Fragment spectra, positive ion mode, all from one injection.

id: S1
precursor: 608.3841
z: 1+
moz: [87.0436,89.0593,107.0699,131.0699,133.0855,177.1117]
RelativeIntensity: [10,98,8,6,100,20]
annotation: ["C4H7O2+","C4H9O2+",null,null,"C6H13O3+","C8H17O4+"]
Result: [M+NH4]+ of C26H54O14. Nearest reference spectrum HO-PEG13-OH, OCCOCCOCCOCCOCCOCCOCCOCCOCCOCCOCCOCCOCCO; the fit is partial, so an isomer is as likely. Elutes at 248 s.

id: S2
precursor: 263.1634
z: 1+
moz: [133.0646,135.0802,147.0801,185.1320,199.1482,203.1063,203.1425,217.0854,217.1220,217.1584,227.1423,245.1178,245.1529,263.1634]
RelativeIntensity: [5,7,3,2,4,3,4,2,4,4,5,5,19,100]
annotation: ["C9H9O+ loss of C7H14O2","C9H11O+ loss of C7H12O2","C10H11O+ loss of C6H12O2","C14H17+ loss of C2H6O3","C15H19+ loss of CH2O2 + H2O","C13H15O2+ loss of C3H8O","C14H19O+ loss of C2H4O2",null,"C14H17O2+ loss of C2H6O","C15H21O+ loss of CH2O2","C16H19O+ loss of 2 H2O",null,"C16H21O2+ loss of H2O","C16H23O3+ precursor"]
Result: Composition C16H23O3+; not identified further. Estimated probability 1.00. Elutes at 340 s.

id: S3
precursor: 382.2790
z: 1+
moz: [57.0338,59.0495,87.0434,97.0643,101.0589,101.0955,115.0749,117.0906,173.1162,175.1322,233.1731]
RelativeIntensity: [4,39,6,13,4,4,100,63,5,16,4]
annotation: ["C3H5O+","C3H7O+","C4H7O2+","C6H9O+","C5H9O2+","C6H13O+","C6H11O2+","C6H13O2+","C9H17O3+","C9H19O3+","C12H25O4+ loss of C6H15NO3"]
Result: Ion C18H40NO7+, likely [M+NH4]+ of C18H36O7; structure open. Likely class: Organooxygen compounds. Estimated probability 0.95. Elutes at 355 s.

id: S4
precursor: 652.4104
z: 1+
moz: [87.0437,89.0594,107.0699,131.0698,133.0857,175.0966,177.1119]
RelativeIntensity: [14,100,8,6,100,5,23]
annotation: ["C4H7O2+","C4H9O2+",null,"C6H11O3+","C6H13O3+","C8H15O4+","C8H17O4+"]
Result: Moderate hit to HO-PEG14-OH, OCCOCCOCCOCCOCCOCCOCCOCCOCCOCCOCCOCCOCCOCCO; C28H58O15 as [M+NH4]+. The formula is firmer than the structure. Elutes at 258 s.

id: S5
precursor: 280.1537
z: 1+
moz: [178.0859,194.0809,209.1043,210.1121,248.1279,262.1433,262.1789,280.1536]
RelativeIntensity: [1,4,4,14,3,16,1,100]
annotation: ["C10H12NO2+ loss of C5H10O2","C10H12NO3+ loss of C5H10O","C11H15NO3+•","C11H16NO3+ loss of C4H6O","C14H18NO3+ loss of CH4O","C15H20NO3+ loss of H2O",null,"C15H22NO4+ precursor"]
Result: Composition C15H22NO4+; not identified further. Estimated probability 0.99. Elutes at 253 s.

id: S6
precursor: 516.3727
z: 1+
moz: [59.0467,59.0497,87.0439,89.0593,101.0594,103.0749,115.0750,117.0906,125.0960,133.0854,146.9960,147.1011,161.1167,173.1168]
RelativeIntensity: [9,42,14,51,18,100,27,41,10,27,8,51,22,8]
annotation: [null,"C3H7O+","C4H7O2+","C4H9O2+","C5H9O2+","C5H11O2+","C6H11O2+","C6H13O2+","C8H13O+","C6H13O3+",null,"C7H15O3+","C8H17O3+","C9H17O3+"]
Result: Ion C24H54NO10+, likely [M+NH4]+ of C24H50O10; structure open. Estimated probability 0.93. Elutes at 358 s.

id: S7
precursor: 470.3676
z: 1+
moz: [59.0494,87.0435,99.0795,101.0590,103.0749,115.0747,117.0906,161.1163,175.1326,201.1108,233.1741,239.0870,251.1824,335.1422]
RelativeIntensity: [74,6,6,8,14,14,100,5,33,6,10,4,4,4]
annotation: ["C3H7O+","C4H7O2+","C6H11O+","C5H9O2+","C5H11O2+","C6H11O2+","C6H13O2+","C8H17O3+","C9H19O3+","C10H17O4+","C12H25O4+",null,null,null]
Result: Ion C23H52NO8+, likely [M+NH4]+ of C23H48O8; structure open. Estimated probability 0.93. Elutes at 392 s.
Structure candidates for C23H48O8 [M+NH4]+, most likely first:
- CCOCC(C)OCC(C)OCC(C)OCC(C)OCC(C)OCC(C)OCC(C)O 0.19
- CCOC(C)COC(C)COC(C)COC(C)COC(C)COC(C)COC(C)CO 0.18
- none of these 0.63

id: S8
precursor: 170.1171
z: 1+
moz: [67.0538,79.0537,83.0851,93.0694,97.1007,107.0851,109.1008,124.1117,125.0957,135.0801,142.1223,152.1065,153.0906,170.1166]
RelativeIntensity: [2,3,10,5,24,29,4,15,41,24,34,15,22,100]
annotation: ["C5H7+ loss of C4H9NO2","C6H7+ loss of C3H9NO2","C6H11+ loss of C3H5NO2","C7H9+ loss of C2H7NO2","C7H13+ loss of C2H3NO2","C8H11+ loss of CH5NO2","C8H13+ loss of CH3NO2","C8H14N+ loss of CH2O2","C8H13O+ loss of CH3NO","C9H11O+ loss of H2O + NH3","C8H16NO+ loss of CO","C9H14NO+ loss of H2O","C9H13O2+ loss of NH3","C9H16NO2+ precursor"]
Result: Composition C9H16NO2+; not identified further. Estimated probability 1.00. Elutes at 209 s.

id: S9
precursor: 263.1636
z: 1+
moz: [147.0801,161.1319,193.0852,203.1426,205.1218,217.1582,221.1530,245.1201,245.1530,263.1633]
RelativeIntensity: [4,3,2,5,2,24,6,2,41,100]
annotation: ["C10H11O+ loss of C6H12O2","C12H17+ loss of C4H6O3","C11H13O3+ loss of C5H10","C14H19O+ loss of C2H4O2","C13H17O2+ loss of C3H6O","C15H21O+ loss of CH2O2","C14H21O2+ loss of C2H2O",null,"C16H21O2+ loss of H2O","C16H23O3+ precursor"]
Result: Composition C16H23O3+; not identified further. Estimated probability 1.00. Elutes at 312 s.

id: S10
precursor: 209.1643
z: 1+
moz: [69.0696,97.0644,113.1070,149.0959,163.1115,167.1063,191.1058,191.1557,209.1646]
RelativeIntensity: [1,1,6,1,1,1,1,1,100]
annotation: ["C5H9+ loss of C7H12N2O","C6H9O+ loss of C6H12N2","C6H13N2+ loss of C6H8O","C10H13O+ loss of C2H8N2","C11H15O+ loss of CH6N2",null,null,null,"C12H21N2O+ precursor"]
Result: Tentative composition C12H21N2O+. Estimated probability 0.77. Elutes at 316 s.

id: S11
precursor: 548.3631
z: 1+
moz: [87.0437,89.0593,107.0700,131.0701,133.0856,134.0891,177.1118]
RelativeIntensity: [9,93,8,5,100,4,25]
annotation: ["C4H7O2+","C4H9O2+","C4H11O3+","C6H11O3+","C6H13O3+",null,"C8H17O4+"]
Result: Ion C24H54NO12+, likely [M+NH4]+ of C24H50O12; structure open. Estimated probability 0.95. Elutes at 228 s.
Structure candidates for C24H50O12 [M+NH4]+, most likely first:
- CCOCCOCCOCCOCCOCCOCCOCCOCCOCCOCCOCCO (in silico) 0.13
- none of these 0.87

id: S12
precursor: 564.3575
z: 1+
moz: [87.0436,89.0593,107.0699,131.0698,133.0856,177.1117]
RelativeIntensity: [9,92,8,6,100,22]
annotation: ["C4H7O2+","C4H9O2+",null,"C6H11O3+","C6H13O3+","C8H17O4+"]
Result: [M+NH4]+ of C24H50O13. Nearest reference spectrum dodecaethylene glycol, OCCOCCOCCOCCOCCOCCOCCOCCOCCOCCOCCOCCO; the fit is partial, so an isomer is as likely. Elutes at 240 s.

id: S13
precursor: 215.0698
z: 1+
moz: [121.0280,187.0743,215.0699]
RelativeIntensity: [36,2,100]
annotation: ["C7H5O2+ loss of C6H6O","C12H11O2+ loss of CO","C13H11O3+ precursor"]
Result: Composition C13H11O3+; not identified further. Estimated probability 1.00. Elutes at 290 s.

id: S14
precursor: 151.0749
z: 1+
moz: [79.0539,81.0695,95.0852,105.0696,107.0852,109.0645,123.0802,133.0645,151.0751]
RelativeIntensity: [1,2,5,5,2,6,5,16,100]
annotation: ["C6H7+ loss of C3H4O2","C6H9+ loss of C3H2O2","C7H11+ loss of C2O2","C8H9+ loss of CH2O2","C8H11+ loss of CO2","C7H9O+ loss of C2H2O","C8H11O+ loss of CO","C9H9O+ loss of H2O","C9H11O2+ precursor"]
Result: Composition C9H11O2+; not identified further. Estimated probability 1.00. Elutes at 304 s.

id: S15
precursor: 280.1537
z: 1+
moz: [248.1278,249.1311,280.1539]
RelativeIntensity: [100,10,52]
annotation: ["C14H18NO3+ loss of CH4O",null,"C15H22NO4+ precursor"]
Result: Composition C15H22NO4+; not identified further. Estimated probability 0.96. Elutes at 219 s.

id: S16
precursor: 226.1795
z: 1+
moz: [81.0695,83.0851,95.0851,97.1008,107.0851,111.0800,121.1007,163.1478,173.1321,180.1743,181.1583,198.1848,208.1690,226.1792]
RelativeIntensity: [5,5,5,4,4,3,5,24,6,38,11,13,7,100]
annotation: ["C6H9+ loss of C7H15NO2","C6H11+ loss of C7H13NO2","C7H11+ loss of C6H13NO2","C7H13+ loss of C6H11NO2","C8H11+ loss of C5H13NO2","C7H11O+ loss of C6H13NO","C9H13+ loss of C4H11NO2","C12H19+ loss of CH5NO2","C13H17+ loss of 2 H2O + NH3","C12H22N+ loss of CH2O2","C12H21O+ loss of CH3NO","C12H24NO+ loss of CO","C13H22NO+ loss of H2O","C13H24NO2+ precursor"]
Result: Composition C13H24NO2+; not identified further. Estimated probability 1.00. Elutes at 384 s.

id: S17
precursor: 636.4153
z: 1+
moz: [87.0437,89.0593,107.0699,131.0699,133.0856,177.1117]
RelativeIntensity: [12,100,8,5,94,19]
annotation: ["C4H7O2+","C4H9O2+","C4H11O3+","C6H11O3+","C6H13O3+","C8H17O4+"]
Result: Ion C28H62NO14+, likely [M+NH4]+ of C28H58O14; structure open. Estimated probability 0.94. Elutes at 250 s.
Structure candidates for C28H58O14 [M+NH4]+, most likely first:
- CCOCCOCCOCCOCCOCCOCCOCCOCCOCCOCCOCCOCCOCCO 0.19
- OCCOCCOCCOCCOCCOCCOCCCCOCCOCCOCCOCCOCCOCCO (in silico) 0.13
- none of these 0.68

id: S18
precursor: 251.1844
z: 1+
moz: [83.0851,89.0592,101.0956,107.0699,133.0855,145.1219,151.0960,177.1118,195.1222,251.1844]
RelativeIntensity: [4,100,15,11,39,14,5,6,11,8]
annotation: ["C6H11+ loss of C6H16O5","C4H9O2+ loss of C8H18O3","C6H13O+ loss of C6H14O4","C4H11O3+ loss of C8H16O2","C6H13O3+ loss of C6H14O2","C8H17O2+ loss of C4H10O3","C6H15O4+ loss of C6H12O","C8H17O4+ loss of C4H10O","C8H19O5+ loss of C4H8","C12H27O5+ precursor"]
Result: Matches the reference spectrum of Tetraethyleneglycol monobutyl ether. Formula C12H26O5, ion [M+H]+, structure CCCCOCCOCCOCCOCCO. Elutes at 305 s.

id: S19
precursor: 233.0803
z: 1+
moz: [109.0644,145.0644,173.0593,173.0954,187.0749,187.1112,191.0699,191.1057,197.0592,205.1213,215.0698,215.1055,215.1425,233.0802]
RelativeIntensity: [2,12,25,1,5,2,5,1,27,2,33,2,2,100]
annotation: [null,"C10H9O+ loss of C3H4O3","C11H9O2+ loss of C2H4O2",null,"C12H11O2+ loss of CH2O2",null,"C11H11O3+ loss of C2H2O",null,"C13H9O2+ loss of 2 H2O",null,"C13H11O3+ loss of H2O",null,null,"C13H13O4+ precursor"]
Result: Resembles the [M+H-H2O]+ spectrum of 8-hydroxy-3-(4-oxopentyl)-3,4-dihydroisochromen-1-one (CC(=O)CCCC1Cc2cccc(O)c2C(=O)O1, m/z 231.1016); the precursor differs by +O -CH2. 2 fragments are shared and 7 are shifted. That gives C13H13O4+. The formula is firmer than the structure. Elutes at 341 s.

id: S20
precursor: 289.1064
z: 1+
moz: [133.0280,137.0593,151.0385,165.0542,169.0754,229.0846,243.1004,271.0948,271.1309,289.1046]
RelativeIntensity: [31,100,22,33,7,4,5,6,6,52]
annotation: ["C8H5O2+ loss of C8H12O3","C8H9O2+ loss of C8H8O3","C8H7O3+ loss of C8H10O2","C9H9O3+ loss of C7H8O2",null,"C14H13O3+ loss of C2H4O2","C15H15O3+ loss of CH2O2","C16H15O4+ loss of H2O",null,"C16H17O5+ precursor"]
Result: Ion C16H17O5+, likely [M+H]+ of C16H16O5; structure open. Estimated probability 0.96. Elutes at 331 s.
Structure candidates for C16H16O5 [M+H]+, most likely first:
- 1,2-bis(4-hydroxy-3-methoxyphenyl)ethanone, COc1cc(CC(=O)c2ccc(O)c(OC)c2)ccc1O 0.23
- COc1ccc(C(=O)Cc2ccc(O)c(OC)c2)c(O)c1 0.03
- none of these 0.74

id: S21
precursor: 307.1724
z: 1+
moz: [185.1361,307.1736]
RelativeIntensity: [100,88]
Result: Not annotated. Elutes at 257 s.

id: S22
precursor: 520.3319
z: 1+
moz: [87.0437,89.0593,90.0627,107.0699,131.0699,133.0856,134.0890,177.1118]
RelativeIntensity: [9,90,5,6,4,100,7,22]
annotation: ["C4H7O2+","C4H9O2+",null,null,"C6H11O3+","C6H13O3+",null,"C8H17O4+"]
Result: undecaethylene glycol, C22H46O12, [M+NH4]+, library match (level 2). SMILES C(COCCOCCOCCOCCOCCOCCO)OCCOCCOCCOCCO. Elutes at 228 s.

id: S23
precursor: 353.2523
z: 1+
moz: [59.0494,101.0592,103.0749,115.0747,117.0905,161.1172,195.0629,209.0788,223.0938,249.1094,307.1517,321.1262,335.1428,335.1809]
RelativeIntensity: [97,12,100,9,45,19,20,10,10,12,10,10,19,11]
annotation: ["C3H7O+","C5H9O2+","C5H11O2+","C6H11O2+","C6H13O2+","C8H17O3+ loss of C9H20O4",null,null,null,null,null,null,null,null]
Result: Ion C17H37O7+, likely [M+H]+ of C17H36O7; structure open. Estimated probability 0.94. Elutes at 308 s.
Structure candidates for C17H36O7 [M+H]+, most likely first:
- CC(O)COC(C)COC(C)COC(C)COC(C)COC(C)O 0.09
- CC(O)COC(C)COC(C)COC(C)COC(C)COCCO (in silico) 0.03
- none of these 0.88

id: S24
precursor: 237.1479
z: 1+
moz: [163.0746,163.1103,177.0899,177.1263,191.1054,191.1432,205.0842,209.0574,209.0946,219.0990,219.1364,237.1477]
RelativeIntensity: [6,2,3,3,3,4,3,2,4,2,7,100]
annotation: ["C10H11O2+ loss of C4H10O","C11H15O+ loss of C3H6O2","C11H13O2+ loss of C3H8O","C12H17O+ loss of C2H4O2","C12H15O2+ loss of C2H6O","C13H19O+ loss of CH2O2",null,null,null,null,"C14H19O2+ loss of H2O","C14H21O3+ precursor"]
Result: Ion C14H21O3+, likely [M+H]+ of C14H20O3; structure open. Estimated probability 0.91. Elutes at 367 s.

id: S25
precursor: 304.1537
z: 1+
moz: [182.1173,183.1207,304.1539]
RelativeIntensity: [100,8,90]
annotation: ["C10H16NO2+ loss of C7H6O2",null,"C17H22NO4+ precursor"]
Result: [M+H]+ of Cocaine (C17H21NO4); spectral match. COC(=O)C1C(OC(=O)c2ccccc2)CC2CCC1N2C. Elutes at 251 s.

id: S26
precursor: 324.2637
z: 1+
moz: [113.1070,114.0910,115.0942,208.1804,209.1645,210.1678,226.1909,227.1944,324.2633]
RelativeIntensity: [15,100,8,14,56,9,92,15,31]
annotation: ["C6H13N2+","C6H12NO+",null,"C12H22N3+ loss of C6H12O2","C12H21N2O+ loss of C6H13NO",null,"C12H24N3O+ loss of C6H10O",null,"C18H34N3O2+ precursor"]
Result: Ion C18H34N3O2+, likely [M+H]+ of C18H33N3O2; structure open. Estimated probability 0.76. Elutes at 368 s.
Structure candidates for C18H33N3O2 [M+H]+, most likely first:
- CCCCCC(=O)NCCCCCC(=O)NCCCCCC#N (in silico) 0.10
- none of these 0.90

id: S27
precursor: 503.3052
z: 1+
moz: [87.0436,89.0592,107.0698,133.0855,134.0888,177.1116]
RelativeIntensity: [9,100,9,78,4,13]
annotation: ["C4H7O2+","C4H9O2+","C4H11O3+","C6H13O3+",null,"C8H17O4+"]
Result: Putatively undecaethylene glycol (C22H46O12, [M+H]+): OCCOCCOCCOCCOCCOCCOCCOCCOCCOCCOCCO. Elutes at 231 s.

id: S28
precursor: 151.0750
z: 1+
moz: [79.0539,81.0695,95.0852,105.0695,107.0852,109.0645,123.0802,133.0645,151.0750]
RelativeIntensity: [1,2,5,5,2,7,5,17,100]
annotation: ["C6H7+ loss of C3H4O2","C6H9+ loss of C3H2O2","C7H11+ loss of C2O2","C8H9+ loss of CH2O2","C8H11+ loss of CO2","C7H9O+ loss of C2H2O","C8H11O+ loss of CO","C9H9O+ loss of H2O","C9H11O2+ precursor"]
Result: Composition C9H11O2+; not identified further. Estimated probability 1.00. Elutes at 216 s.

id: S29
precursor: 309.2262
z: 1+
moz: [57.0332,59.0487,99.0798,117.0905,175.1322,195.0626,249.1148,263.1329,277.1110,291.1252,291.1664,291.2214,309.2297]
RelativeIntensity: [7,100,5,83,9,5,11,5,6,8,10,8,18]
annotation: ["C3H5O+","C3H7O+","C6H11O+","C6H13O2+ loss of C9H20O4","C9H19O3+ loss of C6H14O3",null,null,null,null,null,null,null,"C15H33O6+ precursor"]
Result: Ion C15H33O6+, likely [M+H]+ of C15H32O6; structure open. Likely class: Organooxygen compounds. Estimated probability 0.97. Elutes at 295 s.
Structure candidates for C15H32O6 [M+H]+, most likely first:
- PPG (5), CC(O)COC(C)COC(C)COC(C)COC(C)CO 0.30
- CC(O)COCC(C)OC(C)COCC(C)OC(C)CO 0.04
- CC(O)COC(C)COCC(C)OCC(C)OCC(C)O 0.04
- none of these 0.62

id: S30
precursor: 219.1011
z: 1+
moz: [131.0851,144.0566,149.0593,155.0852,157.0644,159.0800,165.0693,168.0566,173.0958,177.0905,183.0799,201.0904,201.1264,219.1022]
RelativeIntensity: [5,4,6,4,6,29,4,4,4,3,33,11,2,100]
annotation: ["C10H11+ loss of C3H4O3","C10H8O+•","C9H9O2+ loss of C4H6O","C12H11+ loss of CH2O2 + H2O","C11H9O+ loss of C2H6O2","C11H11O+ loss of C2H4O2","C13H9+ loss of 3 H2O",null,"C12H13O+ loss of CH2O2","C11H13O2+ loss of C2H2O","C13H11O+ loss of 2 H2O","C13H13O2+ loss of H2O",null,"C13H15O3+ precursor"]
Result: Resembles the [M+H-H2O]+ spectrum of 8-hydroxy-3-(4-oxopentyl)-3,4-dihydroisochromen-1-one (CC(=O)CCCC1Cc2cccc(O)c2C(=O)O1, m/z 231.1016); the precursor differs by -C. (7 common, 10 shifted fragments) Ion formula C13H15O3+. The scaffold is a hypothesis. Elutes at 312 s.

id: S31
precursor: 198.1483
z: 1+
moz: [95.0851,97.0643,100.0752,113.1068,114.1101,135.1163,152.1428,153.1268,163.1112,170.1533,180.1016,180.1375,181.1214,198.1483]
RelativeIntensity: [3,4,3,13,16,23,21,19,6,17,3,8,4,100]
annotation: ["C7H11+ loss of C4H9NO2","C6H9O+ loss of C5H11NO","C5H10NO+ loss of C6H10O",null,null,"C10H15+ loss of CH5NO2","C10H18N+ loss of CH2O2","C10H17O+ loss of CH3NO","C11H15O+ loss of H2O + NH3","C10H20NO+ loss of CO",null,"C11H18NO+ loss of H2O","C11H17O2+ loss of NH3","C11H20NO2+ precursor"]
Result: Composition C11H20NO2+; not identified further. Estimated probability 1.00. Elutes at 302 s.
Structure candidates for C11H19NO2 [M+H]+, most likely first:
- azacyclododecane-2,12-dione, O=C1CCCCCCCCCC(=O)N1 0.11
- none of these 0.89

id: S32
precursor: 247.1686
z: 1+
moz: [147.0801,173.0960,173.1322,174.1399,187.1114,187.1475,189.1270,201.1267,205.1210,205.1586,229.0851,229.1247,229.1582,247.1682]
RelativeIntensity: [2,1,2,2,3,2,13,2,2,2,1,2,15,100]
annotation: ["C10H11O+ loss of C6H12O","C12H13O+ loss of C4H10O","C13H17+ loss of C3H6O2","C13H18+•","C13H15O+ loss of C3H8O","C14H19+ loss of C2H4O2","C13H17O+ loss of C3H6O","C14H17O+ loss of C2H6O","C13H17O2+ loss of C3H6","C14H21O+ loss of C2H2O",null,null,"C16H21O+ loss of H2O","C16H23O2+ precursor"]
Result: Composition C16H23O2+; not identified further. Estimated probability 1.00. Elutes at 346 s.

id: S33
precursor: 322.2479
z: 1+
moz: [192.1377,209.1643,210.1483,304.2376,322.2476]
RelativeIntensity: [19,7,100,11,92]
annotation: ["C12H18NO+ loss of C6H14N2O","C12H21N2O+ loss of C6H11NO","C12H20NO2+ loss of C6H12N2","C18H30N3O+ loss of H2O","C18H32N3O2+ precursor"]
Result: Ion C18H32N3O2+, likely [M+H]+ of C18H31N3O2; structure open. Estimated probability 0.76. Elutes at 329 s.

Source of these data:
Source given for the study: environmental samples
Acquired on: LTQ Orbitrap Elite
Material: sea spray aerosol on filter
Title: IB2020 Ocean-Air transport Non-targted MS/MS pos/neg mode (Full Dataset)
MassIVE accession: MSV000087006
